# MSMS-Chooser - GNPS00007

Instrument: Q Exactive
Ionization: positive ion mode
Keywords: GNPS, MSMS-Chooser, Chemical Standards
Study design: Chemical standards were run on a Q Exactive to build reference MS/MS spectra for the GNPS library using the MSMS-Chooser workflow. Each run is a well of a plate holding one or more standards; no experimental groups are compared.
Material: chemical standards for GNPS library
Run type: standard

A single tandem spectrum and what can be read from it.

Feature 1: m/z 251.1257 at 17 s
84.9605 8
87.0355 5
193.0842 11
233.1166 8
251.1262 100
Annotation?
The ion is C12H20NaO4+. Estimated probability 0.97.
Peak formulas, by exact mass: 193.0842 C9H14NaO3+ (C3H6O lost); 233.1166 C12H18NaO3+ (H2O lost); 251.1262 C12H20NaO4+ precursor
